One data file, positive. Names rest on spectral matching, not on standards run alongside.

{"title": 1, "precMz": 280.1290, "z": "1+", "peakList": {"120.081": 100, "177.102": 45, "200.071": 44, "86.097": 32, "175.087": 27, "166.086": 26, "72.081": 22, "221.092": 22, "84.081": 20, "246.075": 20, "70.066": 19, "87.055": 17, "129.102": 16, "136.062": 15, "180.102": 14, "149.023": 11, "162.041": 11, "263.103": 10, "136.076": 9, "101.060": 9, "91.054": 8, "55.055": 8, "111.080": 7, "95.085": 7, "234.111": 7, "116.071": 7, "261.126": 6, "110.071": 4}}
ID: Level 3: C13H17N3O4 | [M+H]+ | asparaginyl-phenylalanine or isomer | C(Cc1ccccc1)(NC(=O)C(N)CC(N)=O)C(=O)O. Belongs to Organic acids and derivatives > Carboxylic acids and derivatives. Observed at 62 s.

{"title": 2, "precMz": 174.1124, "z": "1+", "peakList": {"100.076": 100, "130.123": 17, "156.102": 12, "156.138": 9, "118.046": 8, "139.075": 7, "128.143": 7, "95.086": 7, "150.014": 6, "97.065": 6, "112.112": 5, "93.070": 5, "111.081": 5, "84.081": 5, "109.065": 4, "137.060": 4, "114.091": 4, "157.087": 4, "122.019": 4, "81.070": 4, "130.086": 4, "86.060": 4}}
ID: Composition C8H16NO3+; not identified further. Confidence 1.00. Observed at 63 s.

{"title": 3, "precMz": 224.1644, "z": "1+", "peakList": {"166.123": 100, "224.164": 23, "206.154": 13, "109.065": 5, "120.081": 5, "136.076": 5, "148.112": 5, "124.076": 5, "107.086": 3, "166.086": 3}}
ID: Composition C13H22NO2+; not identified further. Confidence 0.99. Observed at 68 s.

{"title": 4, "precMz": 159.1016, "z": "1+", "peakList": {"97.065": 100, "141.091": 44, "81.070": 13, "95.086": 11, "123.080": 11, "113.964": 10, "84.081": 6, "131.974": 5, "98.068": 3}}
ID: Likely formula C8H14O3 ([M+H]+, ion C8H15O3+). Confidence 0.94. Observed at 74 s.

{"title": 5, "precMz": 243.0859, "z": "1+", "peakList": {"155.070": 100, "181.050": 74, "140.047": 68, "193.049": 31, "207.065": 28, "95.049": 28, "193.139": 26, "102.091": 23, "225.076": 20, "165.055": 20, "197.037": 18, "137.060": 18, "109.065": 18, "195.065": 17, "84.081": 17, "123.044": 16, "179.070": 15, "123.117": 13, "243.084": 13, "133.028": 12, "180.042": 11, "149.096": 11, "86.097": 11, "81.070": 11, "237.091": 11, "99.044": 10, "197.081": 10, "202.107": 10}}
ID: Best formula C11H14O6 as [M+H]+; not identified further. Observed at 75 s.

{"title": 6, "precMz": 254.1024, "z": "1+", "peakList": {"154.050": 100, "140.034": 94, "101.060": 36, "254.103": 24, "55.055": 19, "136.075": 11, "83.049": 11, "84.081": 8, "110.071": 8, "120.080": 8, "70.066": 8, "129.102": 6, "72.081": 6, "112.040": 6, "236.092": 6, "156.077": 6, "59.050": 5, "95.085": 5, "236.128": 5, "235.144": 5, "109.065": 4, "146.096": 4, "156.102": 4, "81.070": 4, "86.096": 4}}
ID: Likely formula C12H15NO5 ([M+H]+, ion C12H16NO5+). Confidence 0.93. Observed at 76 s.

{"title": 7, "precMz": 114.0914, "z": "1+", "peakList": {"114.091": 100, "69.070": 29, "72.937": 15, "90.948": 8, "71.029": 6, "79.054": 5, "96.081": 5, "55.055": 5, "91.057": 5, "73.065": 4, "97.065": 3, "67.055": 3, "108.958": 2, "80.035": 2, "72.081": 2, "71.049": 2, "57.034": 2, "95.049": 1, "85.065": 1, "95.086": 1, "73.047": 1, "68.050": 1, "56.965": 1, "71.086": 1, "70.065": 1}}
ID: Composition C6H12NO+; not identified further. Confidence 1.00. Observed at 77 s.
Candidates, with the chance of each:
Caprolactam, OC1=NCCCCC1 as [M+H]+ (0.24)
Aminocaproic acid, NCCCCCC(=O)O as [M+H-H2O]+ (0.10)
not listed (0.66)

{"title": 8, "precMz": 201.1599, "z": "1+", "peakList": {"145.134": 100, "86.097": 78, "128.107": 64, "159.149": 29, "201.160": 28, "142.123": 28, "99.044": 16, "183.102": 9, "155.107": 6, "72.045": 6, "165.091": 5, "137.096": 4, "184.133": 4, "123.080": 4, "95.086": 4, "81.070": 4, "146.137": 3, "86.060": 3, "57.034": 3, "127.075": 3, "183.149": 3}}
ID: C10H20N2O2, [M+H]+, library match (level 2). SMILES CCC(=O)NCCCCCNC(C)=O. Observed at 80 s.

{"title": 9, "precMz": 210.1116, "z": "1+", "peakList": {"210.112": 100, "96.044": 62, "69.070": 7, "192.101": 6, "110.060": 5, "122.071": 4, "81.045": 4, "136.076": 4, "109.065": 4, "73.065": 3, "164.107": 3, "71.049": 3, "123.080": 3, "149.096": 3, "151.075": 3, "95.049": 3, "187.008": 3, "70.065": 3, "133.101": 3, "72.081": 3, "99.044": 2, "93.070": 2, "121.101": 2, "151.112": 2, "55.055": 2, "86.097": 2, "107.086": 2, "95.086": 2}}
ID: Composition C11H16NO3+; not identified further. Confidence 0.94. Observed at 80 s.
Candidates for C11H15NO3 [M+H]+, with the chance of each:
CCC(C)C(C(=O)O)n1ccccc1=O (in silico) (0.15)
2-(2-formylpyrrol-1-yl)-3-methylpentanoic acid, CCC(C)C(C(=O)O)n1cccc1C=O (0.05)
not listed (0.80)

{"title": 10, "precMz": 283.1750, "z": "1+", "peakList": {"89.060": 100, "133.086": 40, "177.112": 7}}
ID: Neutral formula C12H26O7 ([M+H]+); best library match Hexaethylene glycol, SMILES C(COCCOCCOCCOCCO)OCCO. Belongs to Organic oxygen compounds > Organooxygen compounds. Observed at 82 s.

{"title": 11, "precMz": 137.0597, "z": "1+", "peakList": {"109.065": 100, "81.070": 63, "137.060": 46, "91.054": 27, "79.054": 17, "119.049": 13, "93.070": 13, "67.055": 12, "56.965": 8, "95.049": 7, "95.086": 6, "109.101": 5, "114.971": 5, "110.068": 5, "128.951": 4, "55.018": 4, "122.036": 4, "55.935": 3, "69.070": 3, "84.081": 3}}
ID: Composition C8H9O2+; not identified further. May be an in-source fragment. Confidence 1.00. Observed at 83 s.

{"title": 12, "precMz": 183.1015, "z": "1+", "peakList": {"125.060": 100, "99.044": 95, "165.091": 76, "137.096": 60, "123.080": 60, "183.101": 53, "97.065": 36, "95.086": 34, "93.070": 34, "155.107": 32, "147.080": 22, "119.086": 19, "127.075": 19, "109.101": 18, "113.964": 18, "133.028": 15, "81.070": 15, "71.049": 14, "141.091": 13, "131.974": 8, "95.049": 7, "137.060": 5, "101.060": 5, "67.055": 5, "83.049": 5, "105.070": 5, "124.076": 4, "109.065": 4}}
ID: Composition C10H15O3+; not identified further. Confidence 1.00. Observed at 86 s.

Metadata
Species: Homo sapiens
Instrument: Q Exactive
Material: feces
Clinical group: healthy
Extract: ethanol-water (9:1)
Method: C18 positive ESI, Q Exactive
Project: Amerindians UrbanizationGradient
Keywords: feces, urine, skin, urban
MassIVE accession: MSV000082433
